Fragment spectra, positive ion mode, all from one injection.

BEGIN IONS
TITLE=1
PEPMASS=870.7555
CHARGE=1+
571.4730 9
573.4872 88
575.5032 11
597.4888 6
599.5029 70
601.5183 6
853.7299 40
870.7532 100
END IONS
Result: Fragment formulas: 853.7299 C55H97O6+, 599.5029 C39H67O4+, 573.4872 C37H65O4+. Level 3: TG 52:5 | C55H96O6 | [M+NH4]+. Only the total of carbons and double bonds is known. Retention 10.0 min.

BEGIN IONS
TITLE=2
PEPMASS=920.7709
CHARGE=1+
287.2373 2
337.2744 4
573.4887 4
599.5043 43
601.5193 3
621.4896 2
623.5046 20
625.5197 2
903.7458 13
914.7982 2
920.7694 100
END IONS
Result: triacylglycerol; TG 56:8; C59H98O6; [M+NH4]+. Sum composition; the individual chains are not resolved. Retention 10.1 min.

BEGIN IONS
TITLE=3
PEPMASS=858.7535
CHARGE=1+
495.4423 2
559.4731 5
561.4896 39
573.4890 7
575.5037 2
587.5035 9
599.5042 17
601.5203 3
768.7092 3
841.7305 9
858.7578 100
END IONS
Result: Peaks explained: 841.7305 C54H97O6+, 599.5042 C39H67O4+, 587.5035 C38H67O4+, 561.4896 C36H65O4+. [M+NH4]+ of TG 51:4, C54H96O6 (rule-based lipid annotation). Sum composition; the individual chains are not resolved. Retention 10.1 min.

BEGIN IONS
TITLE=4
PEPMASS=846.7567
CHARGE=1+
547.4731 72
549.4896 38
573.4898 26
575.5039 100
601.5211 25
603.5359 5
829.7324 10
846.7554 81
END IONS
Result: [M+NH4]+ of TG 50:3, C53H96O6 (rule-based lipid annotation). Only the total of carbons and double bonds is known. Retention 10.2 min.

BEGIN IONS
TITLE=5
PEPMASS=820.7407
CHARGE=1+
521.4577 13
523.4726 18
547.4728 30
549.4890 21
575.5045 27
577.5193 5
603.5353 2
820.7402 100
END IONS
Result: [M+NH4]+ of TG 48:2, C51H94O6 (rule-based lipid annotation). Only the total of carbons and double bonds is known. Retention 10.2 min.

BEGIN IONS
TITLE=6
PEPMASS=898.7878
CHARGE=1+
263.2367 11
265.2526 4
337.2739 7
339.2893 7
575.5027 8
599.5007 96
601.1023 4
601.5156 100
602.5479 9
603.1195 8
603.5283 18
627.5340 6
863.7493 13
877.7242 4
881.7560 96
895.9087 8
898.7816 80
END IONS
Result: triacylglycerol; TG 54:5; C57H100O6; [M+NH4]+. Sum composition; the individual chains are not resolved. Retention 10.3 min.

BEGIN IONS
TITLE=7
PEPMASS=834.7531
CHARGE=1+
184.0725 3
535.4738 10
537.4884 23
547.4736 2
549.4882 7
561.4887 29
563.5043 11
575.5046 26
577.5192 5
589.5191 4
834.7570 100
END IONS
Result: Lipid: TG 49:2 (C52H96O6, [M+NH4]+). Retention 10.3 min.

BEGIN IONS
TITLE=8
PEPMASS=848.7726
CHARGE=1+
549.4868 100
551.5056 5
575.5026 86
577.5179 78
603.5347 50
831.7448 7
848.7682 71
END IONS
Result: Fragment formulas: 577.5179 C37H69O4+, 575.5026 C37H67O4+, 549.4868 C35H65O4+. triacylglycerol; TG 50:2; C53H98O6; [M+NH4]+. Only the total of carbons and double bonds is known. Retention 10.4 min.

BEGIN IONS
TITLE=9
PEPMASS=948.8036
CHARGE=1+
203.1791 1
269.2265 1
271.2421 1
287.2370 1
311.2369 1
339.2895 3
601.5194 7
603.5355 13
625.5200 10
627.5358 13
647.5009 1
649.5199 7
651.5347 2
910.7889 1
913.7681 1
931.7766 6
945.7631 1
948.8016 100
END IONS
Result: triacylglycerol; TG 58:8; C61H102O6; [M+NH4]+. Retention 10.4 min.

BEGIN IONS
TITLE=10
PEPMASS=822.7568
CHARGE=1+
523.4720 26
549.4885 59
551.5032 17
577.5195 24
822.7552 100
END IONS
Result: Assigned ions: 577.5195 C37H69O4+, 549.4885 C35H65O4+, 523.4720 C33H63O4+. Level 3: TG 48:1 | C51H96O6 | [M+NH4]+. Retention 10.4 min.

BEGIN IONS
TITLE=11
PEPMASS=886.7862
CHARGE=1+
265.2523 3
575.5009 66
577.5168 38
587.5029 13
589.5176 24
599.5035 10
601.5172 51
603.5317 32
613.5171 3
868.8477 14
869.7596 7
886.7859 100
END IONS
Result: triacylglycerol; TG 53:4; C56H100O6; [M+NH4]+. Sum composition; the individual chains are not resolved. Retention 10.4 min.

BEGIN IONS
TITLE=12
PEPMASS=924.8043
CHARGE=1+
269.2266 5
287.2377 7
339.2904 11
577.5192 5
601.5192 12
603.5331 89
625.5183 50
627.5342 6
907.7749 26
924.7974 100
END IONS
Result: Fragments: 625.5183 C41H69O4+, 603.5331 C39H71O4+. [M+NH4]+ of TG 56:6, C59H102O6 (rule-based lipid annotation). Retention 10.4 min.

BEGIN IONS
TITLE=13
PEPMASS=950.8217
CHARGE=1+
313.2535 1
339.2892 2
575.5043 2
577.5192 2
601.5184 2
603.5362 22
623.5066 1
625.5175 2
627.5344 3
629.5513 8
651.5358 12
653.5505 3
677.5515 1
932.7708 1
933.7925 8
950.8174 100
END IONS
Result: Main product ions: 933.7925 C61H105O6+, 653.5505 C43H73O4+, 651.5358 C43H71O4+, 629.5513 C41H73O4+, 627.5344 C41H71O4+, 603.5362 C39H71O4+. Level 3: TG 58:7 | C61H104O6 | [M+NH4]+. Sum composition; the individual chains are not resolved. Retention 10.5 min.

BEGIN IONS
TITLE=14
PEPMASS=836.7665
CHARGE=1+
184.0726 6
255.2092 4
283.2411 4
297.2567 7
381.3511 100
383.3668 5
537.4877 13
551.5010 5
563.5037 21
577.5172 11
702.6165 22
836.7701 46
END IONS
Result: Assigned ions: 563.5037 C36H67O4+, 381.3511 C28H45+. Level 3: TG 49:1 | C52H98O6 | [M+NH4]+. Only the total of carbons and double bonds is known. Retention 10.6 min.

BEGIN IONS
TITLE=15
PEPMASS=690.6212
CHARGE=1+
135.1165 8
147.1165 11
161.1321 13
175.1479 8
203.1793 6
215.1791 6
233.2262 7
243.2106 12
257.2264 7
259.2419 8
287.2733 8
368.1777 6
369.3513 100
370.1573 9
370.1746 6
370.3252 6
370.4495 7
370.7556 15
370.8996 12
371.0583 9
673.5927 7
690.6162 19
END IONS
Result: Fragment formulas: 369.3513 C27H45+, 287.2733 C21H35+, 243.2106 C18H27+, 161.1321 C12H17+, 147.1165 C11H15+, 135.1165 C10H15+. cholesteryl ester; CE 20:4; C47H76O2; [M+NH4]+. The chain is known only by its carbons and double bonds. Retention 10.6 min.

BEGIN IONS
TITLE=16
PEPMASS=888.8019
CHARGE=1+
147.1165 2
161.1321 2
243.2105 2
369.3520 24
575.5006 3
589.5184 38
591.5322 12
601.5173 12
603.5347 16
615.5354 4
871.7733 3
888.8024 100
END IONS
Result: [M+NH4]+ of TG 53:3, C56H102O6 (rule-based lipid annotation). Only the total of carbons and double bonds is known. Retention 10.6 min.

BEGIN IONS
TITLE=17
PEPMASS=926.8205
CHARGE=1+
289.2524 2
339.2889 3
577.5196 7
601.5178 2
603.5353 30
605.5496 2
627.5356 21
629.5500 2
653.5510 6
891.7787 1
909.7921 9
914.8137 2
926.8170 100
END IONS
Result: [M+NH4]+ of TG 56:5, C59H104O6 (rule-based lipid annotation). Only the total of carbons and double bonds is known. Retention 10.6 min.

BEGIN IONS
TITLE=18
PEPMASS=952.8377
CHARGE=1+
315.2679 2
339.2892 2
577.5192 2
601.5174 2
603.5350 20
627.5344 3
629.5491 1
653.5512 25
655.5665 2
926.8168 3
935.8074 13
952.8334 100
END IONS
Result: Assigned ions: 935.8074 C61H107O6+, 926.8168 C59H108NO6+, 653.5512 C43H73O4+, 603.5350 C39H71O4+. triacylglycerol; TG 58:6; C61H106O6; [M+NH4]+. Retention 10.6 min.

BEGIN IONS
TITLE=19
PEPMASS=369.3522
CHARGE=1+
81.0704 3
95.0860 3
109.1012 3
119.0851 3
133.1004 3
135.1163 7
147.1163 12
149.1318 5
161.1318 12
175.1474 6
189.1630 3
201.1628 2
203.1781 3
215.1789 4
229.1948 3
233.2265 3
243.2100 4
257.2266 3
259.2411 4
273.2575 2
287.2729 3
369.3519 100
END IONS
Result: Ion formula C27H45+; adduct and structure open. Possibly formed in the source. Retention 10.6 min.

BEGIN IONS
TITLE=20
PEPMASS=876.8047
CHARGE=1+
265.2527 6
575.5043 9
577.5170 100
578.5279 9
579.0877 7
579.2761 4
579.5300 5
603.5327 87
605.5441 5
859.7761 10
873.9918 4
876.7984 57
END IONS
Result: [M+NH4]+ of TG 52:2, C55H102O6 (rule-based lipid annotation). Retention 10.7 min.

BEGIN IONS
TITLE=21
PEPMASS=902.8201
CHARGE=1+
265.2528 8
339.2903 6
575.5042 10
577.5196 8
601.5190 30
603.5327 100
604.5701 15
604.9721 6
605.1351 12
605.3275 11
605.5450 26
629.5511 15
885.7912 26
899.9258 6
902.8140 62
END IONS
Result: Fragment formulas: 885.7912 C57H105O6+, 603.5327 C39H71O4+, 601.5190 C39H69O4+. Level 3: TG 54:3 | C57H104O6 | [M+NH4]+. Retention 10.7 min.

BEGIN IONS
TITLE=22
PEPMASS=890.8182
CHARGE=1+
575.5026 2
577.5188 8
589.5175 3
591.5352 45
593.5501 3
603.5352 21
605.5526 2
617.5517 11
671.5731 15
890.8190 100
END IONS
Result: triacylglycerol; TG 53:2; C56H104O6; [M+NH4]+. Retention 10.8 min.

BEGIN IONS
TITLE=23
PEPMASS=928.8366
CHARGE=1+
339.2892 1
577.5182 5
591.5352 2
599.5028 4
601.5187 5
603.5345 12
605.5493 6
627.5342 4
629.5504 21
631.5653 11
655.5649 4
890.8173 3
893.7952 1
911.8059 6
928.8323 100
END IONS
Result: triacylglycerol; TG 56:4; C59H106O6; [M+NH4]+. Retention 10.8 min.

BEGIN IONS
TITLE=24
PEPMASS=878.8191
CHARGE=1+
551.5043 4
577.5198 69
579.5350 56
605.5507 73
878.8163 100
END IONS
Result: triacylglycerol; TG 52:1; C55H104O6; [M+NH4]+. Only the total of carbons and double bonds is known. Retention 10.8 min.

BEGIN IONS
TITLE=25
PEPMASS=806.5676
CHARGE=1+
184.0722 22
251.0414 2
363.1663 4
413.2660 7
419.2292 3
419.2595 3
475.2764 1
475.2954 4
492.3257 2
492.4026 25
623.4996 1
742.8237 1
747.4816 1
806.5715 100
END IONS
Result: Main product ions: 492.4026 C30H54NO4+, 492.3257 C28H47NO4P+, 475.2954 C28H44O4P+, 184.0722 C5H15NO4P+. Level 3: PC 38:6 | C46H80NO8P | [M+H]+. Sum composition; the individual chains are not resolved. Retention 11.0 min.

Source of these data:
Organism or sample type: Mus musculus
Study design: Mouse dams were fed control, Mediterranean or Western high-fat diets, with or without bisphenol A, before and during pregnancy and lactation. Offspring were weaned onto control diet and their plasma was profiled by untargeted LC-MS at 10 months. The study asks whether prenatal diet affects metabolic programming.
Treatment: maternal Western diet plus BPA
Material: plasma
Time: 10 months
Title: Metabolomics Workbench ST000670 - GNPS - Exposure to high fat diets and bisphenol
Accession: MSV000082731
